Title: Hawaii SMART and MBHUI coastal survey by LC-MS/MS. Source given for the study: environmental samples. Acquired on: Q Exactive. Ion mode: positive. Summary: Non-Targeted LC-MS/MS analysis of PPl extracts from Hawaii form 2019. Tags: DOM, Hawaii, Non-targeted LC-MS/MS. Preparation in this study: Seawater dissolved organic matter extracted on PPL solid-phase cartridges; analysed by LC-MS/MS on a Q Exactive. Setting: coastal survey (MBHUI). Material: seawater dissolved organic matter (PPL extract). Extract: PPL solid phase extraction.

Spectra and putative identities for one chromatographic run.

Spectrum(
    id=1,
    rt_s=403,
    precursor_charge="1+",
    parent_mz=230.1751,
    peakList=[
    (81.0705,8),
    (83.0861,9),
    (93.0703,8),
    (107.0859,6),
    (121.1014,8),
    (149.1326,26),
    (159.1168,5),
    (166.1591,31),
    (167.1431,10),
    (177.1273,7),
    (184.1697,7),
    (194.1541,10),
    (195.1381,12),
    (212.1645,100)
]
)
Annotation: C12H24NO3+; most likely C12H23NO3 as [M+H]+. No structure assigned. Class: Fatty Acyls. (p = 0.98).
Annotated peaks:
  81.0705: C6H9+ (C6H15NO3 lost)
  83.0861: C6H11+ (C6H13NO3 lost)
  93.0703: C7H9+ (C5H15NO3 lost)
  107.0859: C8H11+ (C4H13NO3 lost)
  121.1014: C9H13+ (C3H11NO3 lost)
  149.1326: C11H17+ (CH7NO3 lost)
  159.1168: C12H15+ (H9NO3 lost)
  166.1591: C11H20N+ (CH2O2 + H2O lost)
  167.1431: C11H19O+ (CH5NO2 lost)
  177.1273: C12H17O+ (2 H2O + NH3 lost)
  184.1697: C11H22NO+ (CH2O2 lost)
  194.1541: C12H20NO+ (2 H2O lost)
  195.1381: C12H19O2+ (H2O + NH3 lost)
  212.1645: C12H22NO2+ (H2O lost)
Structure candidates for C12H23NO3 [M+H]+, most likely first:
  12-amino-12-oxododecanoic acid, NC(=O)CCCCCCCCCCC(=O)O (in silico) 0.21
  not listed 0.79

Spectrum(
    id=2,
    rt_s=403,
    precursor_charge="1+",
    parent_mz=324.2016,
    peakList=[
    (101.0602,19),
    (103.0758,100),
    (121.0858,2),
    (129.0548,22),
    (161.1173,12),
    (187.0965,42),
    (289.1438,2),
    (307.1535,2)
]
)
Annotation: C14H30NO7+; most likely C14H26O7 as [M+NH4]+. No structure assigned. (p = 0.97).
Annotated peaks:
  101.0602: C5H9O2+
  103.0758: C5H11O2+
  129.0548: C6H9O3+ (C8H21NO4 lost)
  161.1173: C8H17O3+ (C6H13NO4 lost)

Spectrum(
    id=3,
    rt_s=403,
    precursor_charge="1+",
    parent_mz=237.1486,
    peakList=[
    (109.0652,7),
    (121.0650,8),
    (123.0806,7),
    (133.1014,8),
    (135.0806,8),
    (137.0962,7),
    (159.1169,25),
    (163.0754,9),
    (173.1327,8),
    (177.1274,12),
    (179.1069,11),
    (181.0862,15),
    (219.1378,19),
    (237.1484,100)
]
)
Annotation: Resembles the [M+H]+ spectrum of parthenolide (C=C1C(=O)OC2C1CCC(C)=CCCC1(C)OC21, m/z 249.1485); the precursor differs by -C. That gives C14H20O3 ([M+H]+). The formula is firmer than the structure.
Annotated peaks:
  109.0652: C7H9O+ (C7H12O2 lost)
  121.0650: C8H9O+ (C6H12O2 lost)
  123.0806: C8H11O+ (C6H10O2 lost)
  133.1014: C10H13+ (C4H8O3 lost)
  135.0806: C9H11O+ (C5H10O2 lost)
  159.1169: C12H15+ (C2H6O3 lost)
  163.0754: C10H11O2+ (C4H10O lost)
  173.1327: C13H17+ (CH2O2 + H2O lost)
  177.1274: C12H17O+ (C2H4O2 lost)
  179.1069: C11H15O2+ (C3H6O lost)
  219.1378: C14H19O2+ (H2O lost)
  237.1484: C14H21O3+ precursor

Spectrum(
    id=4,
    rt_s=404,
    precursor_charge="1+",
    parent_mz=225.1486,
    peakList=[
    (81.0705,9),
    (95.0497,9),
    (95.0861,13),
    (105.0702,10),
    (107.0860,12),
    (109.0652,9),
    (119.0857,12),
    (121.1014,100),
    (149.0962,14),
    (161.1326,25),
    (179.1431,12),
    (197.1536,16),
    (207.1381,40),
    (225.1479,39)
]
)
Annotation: C13H21O3+; most likely C13H20O3 as [M+H]+. No structure assigned. (p = 0.91).
Annotated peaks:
  81.0705: C6H9+ (C7H12O3 lost)
  95.0497: C6H7O+ (C7H14O2 lost)
  95.0861: C7H11+ (C6H10O3 lost)
  105.0702: C8H9+ (C5H12O3 lost)
  107.0860: C8H11+ (C5H10O3 lost)
  109.0652: C7H9O+ (C6H12O2 lost)
  119.0857: C9H11+ (C4H10O3 lost)
  121.1014: C9H13+ (C4H8O3 lost)
  149.0962: C10H13O+ (C3H8O2 lost)
  161.1326: C12H17+ (CH2O2 + H2O lost)
  179.1431: C12H19O+ (CH2O2 lost)
  197.1536: C12H21O2+ (CO lost)
  207.1381: C13H19O2+ (H2O lost)
  225.1479: C13H21O3+ precursor

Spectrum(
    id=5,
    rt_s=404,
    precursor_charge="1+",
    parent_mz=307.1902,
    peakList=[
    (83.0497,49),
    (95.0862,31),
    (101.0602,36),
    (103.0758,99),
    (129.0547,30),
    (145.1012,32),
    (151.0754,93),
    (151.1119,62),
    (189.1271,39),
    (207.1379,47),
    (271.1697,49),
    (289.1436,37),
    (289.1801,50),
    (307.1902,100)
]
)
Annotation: Ion formula C18H27O4+; adduct and structure open. (p = 0.98).
Annotated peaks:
  83.0497: C5H7O+
  95.0862: C7H11+
  101.0602: C5H9O2+
  103.0758: C5H11O2+
  129.0547: C6H9O3+ (C12H18O lost)
  145.1012: C11H13+ (C7H14O4 lost)
  151.0754: C9H11O2+ (C9H16O2 lost)
  151.1119: C10H15O+ (C8H12O3 lost)
  189.1271: C13H17O+ (C5H10O3 lost)
  207.1379: C13H19O2+ (C5H8O2 lost)
  271.1697: C18H23O2+ (2 H2O lost)
  289.1801: C18H25O3+ (H2O lost)
  307.1902: C18H27O4+ precursor

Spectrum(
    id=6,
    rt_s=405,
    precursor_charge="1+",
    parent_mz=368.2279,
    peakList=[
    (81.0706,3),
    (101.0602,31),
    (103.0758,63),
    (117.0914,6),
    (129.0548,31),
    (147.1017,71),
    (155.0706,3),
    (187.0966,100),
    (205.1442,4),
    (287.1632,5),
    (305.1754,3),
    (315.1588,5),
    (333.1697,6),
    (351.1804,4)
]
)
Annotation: C16H34NO8+; most likely C16H30O8 as [M+NH4]+. No structure assigned. (p = 0.96).
Annotated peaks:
  101.0602: C5H9O2+
  103.0758: C5H11O2+
  117.0914: C6H13O2+
  129.0548: C6H9O3+
  147.1017: C7H15O3+
  187.0966: C9H15O4+ (C7H19NO4 lost)

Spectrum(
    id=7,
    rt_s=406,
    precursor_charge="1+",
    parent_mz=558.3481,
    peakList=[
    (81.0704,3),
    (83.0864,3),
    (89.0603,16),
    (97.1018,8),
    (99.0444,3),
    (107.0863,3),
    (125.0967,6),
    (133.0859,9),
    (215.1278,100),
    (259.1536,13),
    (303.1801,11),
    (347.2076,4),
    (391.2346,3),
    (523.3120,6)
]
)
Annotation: C25H52NO12+; most likely C25H48O12 as [M+NH4]+. No structure assigned. (p = 0.99).
Annotated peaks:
  89.0603: C4H9O2+
  97.1018: C7H13+
  125.0967: C8H13O+
  133.0859: C6H13O3+
  215.1278: C11H19O4+
  303.1801: C15H27O6+
  523.3120: C25H47O11+ (H2O + NH3 lost)
Structure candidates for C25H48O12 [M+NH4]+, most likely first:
  O=C(O)CCCCCCCC(=O)OCCOCCOCCOCCOCCOCCOCCOCCO (in silico) 0.13
  O=C(CCCCCCCC(=O)OCCOCCOCCOCCO)OCCOCCOCCOCCO (in silico) 0.09
  not listed 0.78

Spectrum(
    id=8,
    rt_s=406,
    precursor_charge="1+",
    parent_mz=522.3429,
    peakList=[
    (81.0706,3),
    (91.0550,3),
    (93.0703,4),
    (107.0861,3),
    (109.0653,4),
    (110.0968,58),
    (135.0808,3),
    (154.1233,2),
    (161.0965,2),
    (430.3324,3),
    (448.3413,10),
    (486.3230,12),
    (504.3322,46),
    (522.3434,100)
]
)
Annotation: Ion formula C29H48NO7+; adduct and structure open. (p = 1.00).
Annotated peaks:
  81.0706: C6H9+
  91.0550: C7H7+
  93.0703: C7H9+
  107.0861: C8H11+
  109.0653: C7H9O+
  110.0968: C7H12N+
  135.0808: C9H11O+
  430.3324: C27H44NO3+ (C2H4O4 lost)
  486.3230: C29H44NO5+ (2 H2O lost)
  504.3322: C29H46NO6+ (H2O lost)
  522.3434: C29H48NO7+ precursor

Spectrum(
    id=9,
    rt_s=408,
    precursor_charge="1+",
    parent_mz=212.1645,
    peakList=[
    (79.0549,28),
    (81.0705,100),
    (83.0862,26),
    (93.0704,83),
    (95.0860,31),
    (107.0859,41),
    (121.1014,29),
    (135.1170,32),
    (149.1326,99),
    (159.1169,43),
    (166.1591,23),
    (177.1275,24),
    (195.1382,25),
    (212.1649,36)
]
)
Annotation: Ion formula C12H22NO2+; adduct and structure open. (p = 1.00).
Annotated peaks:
  79.0549: C6H7+ (C6H15NO2 lost)
  81.0705: C6H9+ (C6H13NO2 lost)
  83.0862: C6H11+ (C6H11NO2 lost)
  93.0704: C7H9+ (C5H13NO2 lost)
  95.0860: C7H11+ (C5H11NO2 lost)
  107.0859: C8H11+ (C4H11NO2 lost)
  121.1014: C9H13+ (C3H9NO2 lost)
  135.1170: C10H15+ (C2H7NO2 lost)
  149.1326: C11H17+ (CH5NO2 lost)
  159.1169: C12H15+ (2 H2O + NH3 lost)
  166.1591: C11H20N+ (CH2O2 lost)
  177.1275: C12H17O+ (H2O + NH3 lost)
  195.1382: C12H19O2+ (NH3 lost)
  212.1649: C12H22NO2+ precursor

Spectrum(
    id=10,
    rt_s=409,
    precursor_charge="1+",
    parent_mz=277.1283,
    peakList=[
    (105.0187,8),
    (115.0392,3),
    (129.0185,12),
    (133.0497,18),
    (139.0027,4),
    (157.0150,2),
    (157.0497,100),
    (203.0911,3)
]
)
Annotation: Triethyl citrate, C12H20O7, [M+H]+, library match (level 2). SMILES C(C(=O)OCC)C(O)(CC(=O)OCC)C(=O)OCC. Class: Carboxylic acids and derivatives.
Annotated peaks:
  105.0187: C3H5O4+ (C9H16O3 lost)
  115.0392: C5H7O3+ (C7H14O4 lost)
  129.0185: C5H5O4+ (C7H16O3 lost)
  133.0497: C5H9O4+ (C7H12O3 lost)
  157.0497: C7H9O4+ (C5H12O3 lost)
  203.0911: C9H15O5+ (C3H6O2 lost)

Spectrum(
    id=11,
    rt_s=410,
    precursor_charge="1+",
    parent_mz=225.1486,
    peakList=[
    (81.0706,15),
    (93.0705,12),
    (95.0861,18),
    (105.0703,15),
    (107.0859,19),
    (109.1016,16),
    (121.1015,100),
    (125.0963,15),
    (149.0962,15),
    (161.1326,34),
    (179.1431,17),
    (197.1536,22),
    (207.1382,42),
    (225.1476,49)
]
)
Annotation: C13H21O3+; most likely C13H20O3 as [M+H]+. No structure assigned. (p = 0.90).
Annotated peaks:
  81.0706: C6H9+ (C7H12O3 lost)
  93.0705: C7H9+ (C6H12O3 lost)
  95.0861: C7H11+ (C6H10O3 lost)
  105.0703: C8H9+ (C5H12O3 lost)
  107.0859: C8H11+ (C5H10O3 lost)
  109.1016: C8H13+ (C5H8O3 lost)
  121.1015: C9H13+ (C4H8O3 lost)
  125.0963: C8H13O+ (C5H8O2 lost)
  149.0962: C10H13O+ (C3H8O2 lost)
  161.1326: C12H17+ (CH2O2 + H2O lost)
  179.1431: C12H19O+ (CH2O2 lost)
  197.1536: C12H21O2+ (CO lost)
  207.1382: C13H19O2+ (H2O lost)
  225.1476: C13H21O3+ precursor

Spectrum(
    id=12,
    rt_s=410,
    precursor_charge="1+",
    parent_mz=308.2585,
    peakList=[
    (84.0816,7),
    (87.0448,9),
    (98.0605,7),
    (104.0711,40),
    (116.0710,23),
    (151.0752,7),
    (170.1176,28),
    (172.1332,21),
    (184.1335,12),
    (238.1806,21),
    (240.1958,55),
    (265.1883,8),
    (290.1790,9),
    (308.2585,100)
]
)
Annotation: Ion formula C19H34NO2+; adduct and structure open. (p = 1.00).
Annotated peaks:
  84.0816: C5H10N+
  87.0448: C4H7O2+
  98.0605: C5H8NO+
  104.0711: C4H10NO2+
  116.0710: C5H10NO2+ (C14H24 lost)
  151.0752: C9H11O2+ (C10H23N lost)
  170.1176: C9H16NO2+ (C10H18 lost)
  172.1332: C9H18NO2+ (C10H16 lost)
  184.1335: C10H18NO2+ (C9H16 lost)
  238.1806: C14H24NO2+ (C5H10 lost)
  240.1958: C14H26NO2+ (C5H8 lost)
  308.2585: C19H34NO2+ precursor

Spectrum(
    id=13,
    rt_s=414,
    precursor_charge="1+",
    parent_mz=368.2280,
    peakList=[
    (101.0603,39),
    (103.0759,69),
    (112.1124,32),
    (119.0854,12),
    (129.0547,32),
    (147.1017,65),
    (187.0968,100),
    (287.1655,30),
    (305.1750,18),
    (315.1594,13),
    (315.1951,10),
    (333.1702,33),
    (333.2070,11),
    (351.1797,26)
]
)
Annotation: Ion formula C16H34NO8+; adduct and structure open. (p = 0.97).
Annotated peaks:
  101.0603: C5H9O2+
  103.0759: C5H11O2+
  119.0854: C9H11+
  129.0547: C6H9O3+
  147.1017: C7H15O3+
  187.0968: C9H15O4+ (C7H19NO4 lost)

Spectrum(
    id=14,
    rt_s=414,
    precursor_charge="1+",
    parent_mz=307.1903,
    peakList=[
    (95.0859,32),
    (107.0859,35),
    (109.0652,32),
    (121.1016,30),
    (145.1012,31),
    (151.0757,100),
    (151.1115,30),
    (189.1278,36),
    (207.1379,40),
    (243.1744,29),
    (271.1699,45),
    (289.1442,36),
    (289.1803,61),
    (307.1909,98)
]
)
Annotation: Ion formula C18H27O4+; adduct and structure open. (p = 1.00).
Annotated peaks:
  95.0859: C7H11+
  107.0859: C8H11+
  109.0652: C7H9O+ (C11H18O3 lost)
  121.1016: C9H13+ (C9H14O4 lost)
  145.1012: C11H13+ (C7H14O4 lost)
  151.0757: C9H11O2+ (C9H16O2 lost)
  151.1115: C10H15O+ (C8H12O3 lost)
  189.1278: C13H17O+ (C5H10O3 lost)
  207.1379: C13H19O2+ (C5H8O2 lost)
  243.1744: C17H23O+ (CH2O2 + H2O lost)
  271.1699: C18H23O2+ (2 H2O lost)
  289.1803: C18H25O3+ (H2O lost)
  307.1909: C18H27O4+ precursor

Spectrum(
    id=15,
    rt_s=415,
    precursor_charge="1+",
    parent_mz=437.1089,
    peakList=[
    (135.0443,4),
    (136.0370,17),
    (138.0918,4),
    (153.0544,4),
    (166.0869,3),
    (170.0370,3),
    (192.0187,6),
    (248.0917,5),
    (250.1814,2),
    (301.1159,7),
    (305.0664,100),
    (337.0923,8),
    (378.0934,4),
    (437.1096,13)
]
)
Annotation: Not annotated.

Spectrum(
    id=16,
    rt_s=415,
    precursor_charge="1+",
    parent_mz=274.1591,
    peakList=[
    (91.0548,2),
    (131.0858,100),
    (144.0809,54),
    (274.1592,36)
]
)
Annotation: C20H20N+; most likely C20H19N as [M+H]+. No structure assigned. (p = 0.95).
Annotated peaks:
  131.0858: C10H11+ (C10H9N lost)
  144.0809: C10H10N+ (C10H10 lost)
  274.1592: C20H20N+ precursor

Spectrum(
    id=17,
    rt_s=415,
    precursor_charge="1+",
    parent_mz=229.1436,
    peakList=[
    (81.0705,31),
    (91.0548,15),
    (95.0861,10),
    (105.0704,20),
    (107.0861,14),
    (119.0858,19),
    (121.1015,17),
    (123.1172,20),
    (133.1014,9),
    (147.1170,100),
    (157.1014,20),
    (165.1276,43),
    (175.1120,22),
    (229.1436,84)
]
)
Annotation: [M+H]+ of C12H20O4. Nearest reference: FA 12:2;O2; the fit is partial. (fatty acid).
Annotated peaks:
  81.0705: C6H9+ (C6H12O4 lost)
  91.0548: C7H7+ (C5H14O4 lost)
  95.0861: C7H11+ (C5H10O4 lost)
  105.0704: C8H9+ (C4H12O4 lost)
  107.0861: C8H11+ (C4H10O4 lost)
  119.0858: C9H11+ (C3H10O4 lost)
  121.1015: C9H13+ (C3H8O4 lost)
  123.1172: C9H15+ (C3H6O4 lost)
  133.1014: C10H13+ (C2H8O4 lost)
  147.1170: C11H15+ (CH6O4 lost)
  157.1014: C12H13+ (H8O4 lost)
  165.1276: C11H17O+ (CH2O2 + H2O lost)
  175.1120: C12H15O+ (3 H2O lost)
  229.1436: C12H21O4+ precursor

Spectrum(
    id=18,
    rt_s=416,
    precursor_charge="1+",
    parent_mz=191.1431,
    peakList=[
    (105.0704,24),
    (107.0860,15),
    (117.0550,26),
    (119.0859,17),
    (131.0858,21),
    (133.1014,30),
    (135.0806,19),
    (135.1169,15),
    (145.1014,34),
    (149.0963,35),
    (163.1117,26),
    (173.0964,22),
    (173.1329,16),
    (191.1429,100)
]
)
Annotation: Ion formula C13H19O+; adduct and structure open. (p = 1.00).
Annotated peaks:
  105.0704: C8H9+ (C5H10O lost)
  107.0860: C8H11+ (C5H8O lost)
  119.0859: C9H11+ (C4H8O lost)
  131.0858: C10H11+ (C3H8O lost)
  133.1014: C10H13+ (C3H6O lost)
  135.0806: C9H11O+ (C4H8 lost)
  135.1169: C10H15+ (C3H4O lost)
  145.1014: C11H13+ (C2H6O lost)
  149.0963: C10H13O+ (C3H6 lost)
  163.1117: C11H15O+ (C2H4 lost)
  173.1329: C13H17+ (H2O lost)
  191.1429: C13H19O+ precursor

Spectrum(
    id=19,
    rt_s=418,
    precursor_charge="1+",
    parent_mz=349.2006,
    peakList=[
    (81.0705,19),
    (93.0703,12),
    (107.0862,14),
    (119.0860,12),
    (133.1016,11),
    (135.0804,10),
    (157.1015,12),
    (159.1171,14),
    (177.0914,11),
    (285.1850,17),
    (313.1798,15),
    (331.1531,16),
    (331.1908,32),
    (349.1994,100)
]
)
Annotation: Unknown.

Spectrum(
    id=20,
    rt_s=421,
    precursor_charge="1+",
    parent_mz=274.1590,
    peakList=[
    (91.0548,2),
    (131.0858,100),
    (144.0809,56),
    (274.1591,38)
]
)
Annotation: C20H20N+; most likely C20H19N as [M+H]+. No structure assigned. (p = 0.95).
Annotated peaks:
  131.0858: C10H11+ (C10H9N lost)
  144.0809: C10H10N+ (C10H10 lost)
  274.1591: C20H20N+ precursor
